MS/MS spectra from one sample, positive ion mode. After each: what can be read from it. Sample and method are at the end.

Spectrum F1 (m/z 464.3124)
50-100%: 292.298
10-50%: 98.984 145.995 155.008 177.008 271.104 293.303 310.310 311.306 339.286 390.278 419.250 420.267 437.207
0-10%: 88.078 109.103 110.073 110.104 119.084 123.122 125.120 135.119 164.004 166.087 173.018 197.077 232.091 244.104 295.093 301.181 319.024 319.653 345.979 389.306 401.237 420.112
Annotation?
Composition C23H47NO6P+; not identified further. Likely class: Glycerophospholipids. Estimated probability 0.96. RT 6.4 min.
Annotated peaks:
98.984 H4O4P+
292.298 C20H38N+
310.310 C20H40NO+
390.278 C20H41NO4P+ (loss of C3H6O2)

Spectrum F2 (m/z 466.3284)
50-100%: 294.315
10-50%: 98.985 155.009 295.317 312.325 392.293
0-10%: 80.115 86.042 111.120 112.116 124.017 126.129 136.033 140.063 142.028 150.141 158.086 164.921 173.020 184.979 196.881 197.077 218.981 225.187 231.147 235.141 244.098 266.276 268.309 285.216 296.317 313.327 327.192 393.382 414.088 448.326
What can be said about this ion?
C23H49NO6P+; most likely C23H48NO6P as [M+H]+. No structure assigned. Likely class: Glycerophospholipids. Estimated probability 0.94. RT 7.0 min.
Annotated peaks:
98.985 H4O4P+
173.020 C3H10O6P+
294.315 C20H40N+
312.325 C20H42NO+
392.293 C20H43NO4P+ (loss of C3H6O2)
Possible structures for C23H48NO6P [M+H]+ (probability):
CCCCCCCCC=CCCCCCCCCNCCOP(=O)(O)OCC(O)CO (in silico), p=9%
not listed, p=91%

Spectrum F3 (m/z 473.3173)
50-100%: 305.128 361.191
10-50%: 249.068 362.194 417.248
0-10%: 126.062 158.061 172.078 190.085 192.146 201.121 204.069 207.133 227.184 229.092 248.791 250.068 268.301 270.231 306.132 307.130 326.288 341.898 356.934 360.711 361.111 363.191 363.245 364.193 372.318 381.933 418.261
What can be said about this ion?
C29H46O3P+; most likely C29H45O3P as [M+H]+. No structure assigned. Likely class: Benzene and substituted derivatives. Estimated probability 0.91. RT 9.0 min.
Annotated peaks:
249.068 C13H14O3P+
305.128 C17H22O3P+
361.191 C21H30O3P+
Possible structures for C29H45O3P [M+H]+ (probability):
CC(C)(C)c1ccc(OP(C)(=O)Oc2ccc(C(C)(C)C)cc2C(C)(C)C)c(C(C)(C)C)c1, p=25%
bis(2,4-ditert-butylphenyl) methyl phosphite, COP(Oc1ccc(C(C)(C)C)cc1C(C)(C)C)Oc1ccc(C(C)(C)C)cc1C(C)(C)C, p=14%
Cc1cc(C(C)(C)C)c(OP(O)Oc2ccc(C(C)(C)C)cc2C(C)(C)C)c(C(C)(C)C)c1, p=11%
not listed, p=50%

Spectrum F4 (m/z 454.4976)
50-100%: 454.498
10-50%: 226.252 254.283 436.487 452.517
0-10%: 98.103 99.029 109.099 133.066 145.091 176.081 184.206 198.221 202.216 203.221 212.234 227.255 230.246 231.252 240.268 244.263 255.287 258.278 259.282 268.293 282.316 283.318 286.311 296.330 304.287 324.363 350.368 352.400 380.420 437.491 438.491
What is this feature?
C30H64NO+; most likely C30H63NO as [M+H]+. No structure assigned. Likely class: Organonitrogen compounds. Estimated probability 0.93. RT 10.4 min.
Annotated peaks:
184.206 C12H26N+
198.221 C13H28N+
202.216 C12H28NO+
226.252 C15H32N+
230.246 C14H32NO+
240.268 C16H34N+
244.263 C15H34NO+
254.283 C17H36N+
258.278 C16H36NO+
282.316 C19H40N+
286.311 C18H40NO+
296.330 C20H42N+
324.363 C22H46N+
436.487 C30H62N+ (loss of H2O)
454.498 C30H64NO+ (precursor)
Possible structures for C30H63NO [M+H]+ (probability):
N-tetradecylhexadecan-1-amine oxide, CCCCCCCCCCCCCCCC[NH+]([O-])CCCCCCCCCCCCCC, p=27%
CCCCCCCCCCCCCCCCCC[NH+]([O-])CCCCCCCCCCCC (in silico), p=3%
not listed, p=70%

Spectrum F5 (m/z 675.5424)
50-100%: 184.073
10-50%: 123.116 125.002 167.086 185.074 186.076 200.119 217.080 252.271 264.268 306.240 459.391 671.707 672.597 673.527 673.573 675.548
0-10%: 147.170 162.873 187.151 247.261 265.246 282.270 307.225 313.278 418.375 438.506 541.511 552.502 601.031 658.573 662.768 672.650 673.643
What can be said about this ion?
Level 3: SM 32:1;O2 | C37H75N2O6P | [M+H]+. Sum composition; the individual chains are not resolved. RT 10.6 min.
Annotated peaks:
123.116 C9H15+
167.086 C13H11+
264.268 C18H34N+
307.225 C19H31O3+
675.548 C37H76N2O6P+ (precursor)

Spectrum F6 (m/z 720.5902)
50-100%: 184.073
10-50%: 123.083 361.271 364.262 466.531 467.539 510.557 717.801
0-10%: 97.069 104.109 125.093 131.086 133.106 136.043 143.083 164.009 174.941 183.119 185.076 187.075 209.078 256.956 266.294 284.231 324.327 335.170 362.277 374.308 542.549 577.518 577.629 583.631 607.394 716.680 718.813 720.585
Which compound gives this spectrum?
ether phosphatidylcholine; PC O-32:0; C40H82NO7P; [M+H]+. Sum composition; the individual chains are not resolved. RT 12.0 min.
Annotated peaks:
131.086 C10H11+
187.075 C12H11O2+
324.327 C21H42NO+
361.271 C23H37O3+
466.531 C32H68N+
510.557 C34H72NO+
542.549 C34H72NO3+
577.518 C37H69O4+
720.585 C40H83NO7P+ (precursor)

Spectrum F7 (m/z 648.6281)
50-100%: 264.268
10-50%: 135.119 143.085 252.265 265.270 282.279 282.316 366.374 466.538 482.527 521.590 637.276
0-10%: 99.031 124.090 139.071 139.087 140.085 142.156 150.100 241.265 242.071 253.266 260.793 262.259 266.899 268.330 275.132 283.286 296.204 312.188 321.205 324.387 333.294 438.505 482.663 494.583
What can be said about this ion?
[M+H]+ of Cer 18:1;O2/24:1, C42H81NO3 (rule-based lipid annotation). RT 12.1 min.
Annotated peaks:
143.085 C11H11+
264.268 C18H34N+
282.279 C18H36NO+
282.316 C19H40N+
366.374 C24H48NO+
438.505 C30H64N+
482.527 C32H68NO+

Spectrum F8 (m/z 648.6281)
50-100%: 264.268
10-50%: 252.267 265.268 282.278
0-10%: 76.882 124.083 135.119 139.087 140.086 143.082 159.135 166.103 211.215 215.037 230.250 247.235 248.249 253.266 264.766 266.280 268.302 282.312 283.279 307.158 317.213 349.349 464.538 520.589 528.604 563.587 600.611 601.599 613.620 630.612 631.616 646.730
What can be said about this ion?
ceramide; Cer 18:1;O2/24:1; C42H81NO3; [M+H]+. Double-bond positions are not determined. RT 12.2 min.
Annotated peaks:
252.267 C17H34N+
264.268 C18H34N+
282.278 C18H36NO+

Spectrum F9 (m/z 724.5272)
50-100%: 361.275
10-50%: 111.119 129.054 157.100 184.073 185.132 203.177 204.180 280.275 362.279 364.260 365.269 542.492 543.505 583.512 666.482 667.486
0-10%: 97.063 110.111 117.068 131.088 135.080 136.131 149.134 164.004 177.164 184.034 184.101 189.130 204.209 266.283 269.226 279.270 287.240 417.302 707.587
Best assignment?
Composition C41H75NO7P+; not identified further. Likely class: Glycerophospholipids. Estimated probability 0.99. RT 12.8 min.
Annotated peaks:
129.054 C6H9O3+
135.080 C9H11O+
177.164 C13H21+
185.132 C14H17+
266.283 C18H36N+
269.226 C20H29+
279.270 C19H35O+
361.275 C23H37O3+
364.260 C18H39NO4P+
365.269 C22H37O4+
542.492 C36H64NO2+
583.512 C39H67O3+
666.482 C38H69NO6P+ (loss of C3H6O)

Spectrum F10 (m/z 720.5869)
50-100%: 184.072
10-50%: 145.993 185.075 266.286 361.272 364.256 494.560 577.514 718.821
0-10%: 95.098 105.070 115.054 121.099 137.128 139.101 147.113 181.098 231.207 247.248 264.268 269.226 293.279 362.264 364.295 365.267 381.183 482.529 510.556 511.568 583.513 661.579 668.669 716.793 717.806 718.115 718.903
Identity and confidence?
Lipid: PC O-32:0 (C40H82NO7P, [M+H]+). Sum composition; the individual chains are not resolved. RT 12.8 min.
Annotated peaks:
105.070 C8H9+
115.054 C9H7+
181.098 C7H18O3P+
264.268 C18H34N+
269.226 C20H29+
361.272 C23H37O3+
364.295 C19H43NO3P+
365.267 C22H37O4+
482.529 C32H68NO+

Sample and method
Organism listed for the study: Pseudomonas aeruginosa group
Mass spectrometer: maXis
Sample metadata: health: cystic fibrosis; material: sputum (uncultured)
Study: WinCF pH Experiments
Keywords: cystic fibrosis
Repository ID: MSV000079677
